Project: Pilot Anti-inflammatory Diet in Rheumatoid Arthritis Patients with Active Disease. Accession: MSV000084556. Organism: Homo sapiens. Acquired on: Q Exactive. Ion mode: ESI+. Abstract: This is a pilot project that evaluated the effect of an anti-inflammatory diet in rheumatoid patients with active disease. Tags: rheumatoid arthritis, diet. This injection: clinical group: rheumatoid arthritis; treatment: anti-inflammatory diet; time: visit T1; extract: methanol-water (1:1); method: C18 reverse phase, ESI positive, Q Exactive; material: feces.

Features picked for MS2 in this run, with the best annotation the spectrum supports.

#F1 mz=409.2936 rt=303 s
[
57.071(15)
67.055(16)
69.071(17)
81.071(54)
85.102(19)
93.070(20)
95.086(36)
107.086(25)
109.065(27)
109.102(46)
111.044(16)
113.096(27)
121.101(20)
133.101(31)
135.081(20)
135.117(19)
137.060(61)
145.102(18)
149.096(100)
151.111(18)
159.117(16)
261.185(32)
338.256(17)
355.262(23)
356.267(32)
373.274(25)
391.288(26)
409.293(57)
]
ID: Unknown.

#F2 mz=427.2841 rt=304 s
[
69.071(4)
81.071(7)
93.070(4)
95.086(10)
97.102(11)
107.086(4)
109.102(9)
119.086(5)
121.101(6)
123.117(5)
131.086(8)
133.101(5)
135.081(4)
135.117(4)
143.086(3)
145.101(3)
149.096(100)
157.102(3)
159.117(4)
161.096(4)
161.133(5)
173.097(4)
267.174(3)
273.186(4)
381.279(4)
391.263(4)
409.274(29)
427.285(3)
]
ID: Tentative composition C27H39O4+. (p = 0.55)

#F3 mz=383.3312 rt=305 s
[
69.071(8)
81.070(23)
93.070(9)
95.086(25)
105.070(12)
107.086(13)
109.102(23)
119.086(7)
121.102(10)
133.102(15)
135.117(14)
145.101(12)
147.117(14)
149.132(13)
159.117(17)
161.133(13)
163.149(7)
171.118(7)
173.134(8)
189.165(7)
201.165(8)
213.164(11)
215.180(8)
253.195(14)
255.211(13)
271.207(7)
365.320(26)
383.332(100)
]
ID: Fragment formulas: 365.320 C27H41+, 95.086 C7H11+, 81.070 C6H9+. The ion is C27H43O+. Likely class: Steroids and steroid derivatives. (p = 1.00).
Chance of each structure: CC(C)=CCCC(C)C1CCC2C3C(O)CC4CC(O)CCC4(C)C3CC(O)C12C as [M+H-2H2O]+, p=6% | 7-dehydrodesmosterol, CC(C)=CCCC(C)C1CCC2C3=CC=C4CC(O)CCC4(C)C3CCC21C as [M+H]+, p=4% | none of these, p=90%

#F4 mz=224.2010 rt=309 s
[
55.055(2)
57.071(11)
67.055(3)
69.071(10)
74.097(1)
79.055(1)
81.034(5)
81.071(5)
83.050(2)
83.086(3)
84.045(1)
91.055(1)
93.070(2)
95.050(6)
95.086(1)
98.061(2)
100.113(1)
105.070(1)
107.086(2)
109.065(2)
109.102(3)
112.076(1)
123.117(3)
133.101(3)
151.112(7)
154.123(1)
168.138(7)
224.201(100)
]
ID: Level 2: Pellitorine | C14H25NO | [M+H]+ | CCCCCC=CC=CC(=O)NCC(C)C. Compound class: Fatty Acyls.

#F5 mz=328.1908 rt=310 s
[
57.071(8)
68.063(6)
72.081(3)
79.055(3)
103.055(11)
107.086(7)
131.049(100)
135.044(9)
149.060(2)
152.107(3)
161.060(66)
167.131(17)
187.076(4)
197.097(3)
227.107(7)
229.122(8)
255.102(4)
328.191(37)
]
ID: Assigned ions: 229.122 C15H17O2+, 161.060 C10H9O2+, 135.044 C8H7O2+, 131.049 C9H7O+, 103.055 C8H7+, 57.071 C4H9+. The ion is C20H26NO3+. Likely class: Benzodioxoles. (p = 1.00)

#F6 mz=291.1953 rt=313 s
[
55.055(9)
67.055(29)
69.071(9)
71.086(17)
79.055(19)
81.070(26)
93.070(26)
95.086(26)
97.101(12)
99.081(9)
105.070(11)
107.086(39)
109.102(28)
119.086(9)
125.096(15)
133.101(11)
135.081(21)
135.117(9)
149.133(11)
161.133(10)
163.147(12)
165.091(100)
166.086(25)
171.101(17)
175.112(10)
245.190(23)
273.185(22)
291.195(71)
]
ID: The ion is C18H27O3+. (p = 0.99)

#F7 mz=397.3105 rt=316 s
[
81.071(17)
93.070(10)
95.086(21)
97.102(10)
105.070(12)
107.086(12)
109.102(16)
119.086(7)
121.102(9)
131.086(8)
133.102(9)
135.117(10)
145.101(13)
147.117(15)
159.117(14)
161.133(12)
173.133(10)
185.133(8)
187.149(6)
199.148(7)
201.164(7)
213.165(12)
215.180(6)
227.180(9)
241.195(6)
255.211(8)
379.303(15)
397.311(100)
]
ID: Peaks explained: 109.102 C8H13+, 95.086 C7H11+, 81.071 C6H9+. The ion is C27H41O2+. Likely class: Steroids and steroid derivatives. (p = 1.00)

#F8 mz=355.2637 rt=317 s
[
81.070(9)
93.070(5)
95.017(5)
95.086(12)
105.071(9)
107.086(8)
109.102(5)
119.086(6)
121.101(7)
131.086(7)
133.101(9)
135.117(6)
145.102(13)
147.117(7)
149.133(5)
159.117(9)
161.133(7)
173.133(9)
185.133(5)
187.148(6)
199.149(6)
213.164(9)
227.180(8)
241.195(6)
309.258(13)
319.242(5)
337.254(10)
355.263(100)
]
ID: Fragment formulas: 337.254 C24H33O+, 309.258 C23H33+, 173.133 C13H17+, 145.102 C11H13+, 105.071 C8H9+, 95.086 C7H11+. The ion is C24H35O2+. Likely class: Steroids and steroid derivatives. (p = 1.00)

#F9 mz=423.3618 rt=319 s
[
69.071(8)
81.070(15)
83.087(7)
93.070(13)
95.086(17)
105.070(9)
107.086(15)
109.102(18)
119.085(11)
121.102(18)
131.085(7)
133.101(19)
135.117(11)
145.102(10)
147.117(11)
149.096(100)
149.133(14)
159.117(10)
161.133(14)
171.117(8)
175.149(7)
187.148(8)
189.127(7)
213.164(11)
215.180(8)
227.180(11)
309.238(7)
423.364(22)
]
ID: Fragments: 149.096 C10H13O+, 133.101 C10H13+, 121.102 C9H13+. Tentative composition C30H47O+. (p = 0.84)

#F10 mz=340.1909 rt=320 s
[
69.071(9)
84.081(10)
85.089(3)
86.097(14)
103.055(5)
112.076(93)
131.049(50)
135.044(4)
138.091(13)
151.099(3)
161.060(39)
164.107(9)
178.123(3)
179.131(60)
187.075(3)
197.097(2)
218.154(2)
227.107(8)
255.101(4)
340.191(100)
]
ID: The ion is C21H26NO3+. Likely class: Benzodioxoles. (p = 0.99)

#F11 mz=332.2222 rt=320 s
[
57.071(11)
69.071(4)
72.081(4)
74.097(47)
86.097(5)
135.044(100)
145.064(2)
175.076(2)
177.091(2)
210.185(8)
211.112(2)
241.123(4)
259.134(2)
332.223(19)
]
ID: Fragments: 210.185 C13H24NO+, 135.044 C8H7O2+, 86.097 C5H12N+, 74.097 C4H12N+, 69.071 C5H9+, 57.071 C4H9+. The ion is C20H30NO3+. Likely class: Benzodioxoles. (p = 1.00)

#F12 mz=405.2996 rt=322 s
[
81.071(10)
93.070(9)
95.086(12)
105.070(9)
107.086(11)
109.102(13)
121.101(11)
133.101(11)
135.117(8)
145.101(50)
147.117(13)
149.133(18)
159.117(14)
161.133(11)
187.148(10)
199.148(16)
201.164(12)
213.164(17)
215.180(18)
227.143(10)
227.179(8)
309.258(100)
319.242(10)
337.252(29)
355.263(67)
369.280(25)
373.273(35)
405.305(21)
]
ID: Putatively methyl (3alpha)-3-hydroxy-12-oxocholan-24-oate (C25H40O4, [M+H]+): COC(=O)CCC(C)C1CCC2C3CCC4CC(O)CCC4(C)C3CC(=O)C12C. Class: Steroids and steroid derivatives.

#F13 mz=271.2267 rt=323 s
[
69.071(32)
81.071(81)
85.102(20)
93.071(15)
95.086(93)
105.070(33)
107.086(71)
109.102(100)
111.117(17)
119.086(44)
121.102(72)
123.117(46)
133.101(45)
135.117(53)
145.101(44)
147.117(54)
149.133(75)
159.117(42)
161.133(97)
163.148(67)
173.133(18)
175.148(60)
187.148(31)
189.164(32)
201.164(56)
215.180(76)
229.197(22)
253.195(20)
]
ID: The ion is C16H31O3+. (p = 0.98)

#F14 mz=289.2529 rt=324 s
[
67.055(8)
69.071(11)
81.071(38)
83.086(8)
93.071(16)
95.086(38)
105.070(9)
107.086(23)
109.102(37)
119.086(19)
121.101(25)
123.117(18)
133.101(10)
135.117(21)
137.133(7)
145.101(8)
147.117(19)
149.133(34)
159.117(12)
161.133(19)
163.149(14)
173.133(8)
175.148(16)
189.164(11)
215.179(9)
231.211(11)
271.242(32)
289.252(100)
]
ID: The ion is C20H33O+. (p = 1.00)

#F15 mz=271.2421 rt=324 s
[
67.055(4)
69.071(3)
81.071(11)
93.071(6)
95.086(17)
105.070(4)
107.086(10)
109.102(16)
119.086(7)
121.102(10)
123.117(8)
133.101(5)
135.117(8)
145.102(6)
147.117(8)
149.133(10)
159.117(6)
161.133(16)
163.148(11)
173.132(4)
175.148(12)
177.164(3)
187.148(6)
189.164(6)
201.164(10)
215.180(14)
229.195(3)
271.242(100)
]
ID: Fragment formulas: 161.133 C12H17+, 95.086 C7H11+. The ion is C20H31+. (p = 1.00)

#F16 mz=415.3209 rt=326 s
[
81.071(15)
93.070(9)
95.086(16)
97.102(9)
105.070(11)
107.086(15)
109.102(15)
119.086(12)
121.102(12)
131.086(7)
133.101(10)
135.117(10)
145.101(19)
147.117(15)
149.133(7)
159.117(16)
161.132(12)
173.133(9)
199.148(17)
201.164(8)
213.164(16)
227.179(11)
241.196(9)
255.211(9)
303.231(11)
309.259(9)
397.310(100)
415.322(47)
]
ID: Fragment formulas: 397.310 C27H41O2+, 199.148 C15H19+, 145.101 C11H13+. The ion is C27H43O3+. Likely class: Steroids and steroid derivatives. (p = 1.00)

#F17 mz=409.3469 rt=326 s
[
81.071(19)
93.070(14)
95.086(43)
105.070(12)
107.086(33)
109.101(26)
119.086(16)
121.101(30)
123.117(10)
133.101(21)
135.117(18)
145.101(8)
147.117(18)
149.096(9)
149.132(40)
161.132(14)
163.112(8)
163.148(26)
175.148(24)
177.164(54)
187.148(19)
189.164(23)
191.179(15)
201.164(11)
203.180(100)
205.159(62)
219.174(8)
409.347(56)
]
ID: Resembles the [M+H-H2O]+ spectrum of Katonic acid (CC1(C(=O)O)CCC2(C)CCC3(C)C(=CCC4C5(C)CCC(O)C(C)(C)C5CCC43C)C2C1, m/z 439.3571); the precursor differs by -CH2O. Ion formula C29H45O+. The link is tentative.

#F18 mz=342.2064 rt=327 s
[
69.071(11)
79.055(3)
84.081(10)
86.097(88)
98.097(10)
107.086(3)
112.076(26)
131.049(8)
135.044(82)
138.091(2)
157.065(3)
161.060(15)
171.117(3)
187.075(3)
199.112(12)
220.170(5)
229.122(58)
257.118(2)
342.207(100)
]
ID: Level 2: Pipernonaline | C21H27NO3 | [M+H]+ | O=C(C=CCCCCC=Cc1ccc2c(c1)OCO2)N1CCCCC1

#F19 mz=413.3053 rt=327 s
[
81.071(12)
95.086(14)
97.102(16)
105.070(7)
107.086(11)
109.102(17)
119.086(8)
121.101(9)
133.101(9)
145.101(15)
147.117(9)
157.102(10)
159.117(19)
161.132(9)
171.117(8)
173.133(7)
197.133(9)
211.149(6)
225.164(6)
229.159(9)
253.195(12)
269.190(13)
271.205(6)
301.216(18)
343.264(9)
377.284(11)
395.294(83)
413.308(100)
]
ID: Fragment formulas: 395.294 C27H39O2+, 159.117 C12H15+, 145.101 C11H13+, 109.102 C8H13+. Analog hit: 9-acetyl-17-hydroxy-10,14-dimethyl-20-oxahexacyclo[11.9.0.0<2,10>.0<4,9>.0<14, 19>.0<19,21>]docosane | CC(=O)C12CCCCC1CC1C3CC4OC45CC(O)CCC5(C)C3CCC12C | [M+H-H2O]+ | delta +44.0262 | +C2H4O. That gives C27H41O3+. Treat the relationship as a lead only.

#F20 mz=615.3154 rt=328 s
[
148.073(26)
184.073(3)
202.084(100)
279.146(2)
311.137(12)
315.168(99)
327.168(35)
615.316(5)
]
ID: Ion C33H44N4NaO6+, likely [M+Na]+ of C33H44N4O6; structure open. Likely class: Tetrapyrroles and derivatives. (p = 0.97).
Chance of each structure for C33H44N4O6 [M+Na]+: C=CC1=C(C)C(Cc2[nH]c(CC3=C(CCC(=O)O)C(C)C(=CC4NC(=O)C(C)C4CC)N3)c(CCC(=O)O)c2C)NC1=O, p=14% | none of these, p=86%
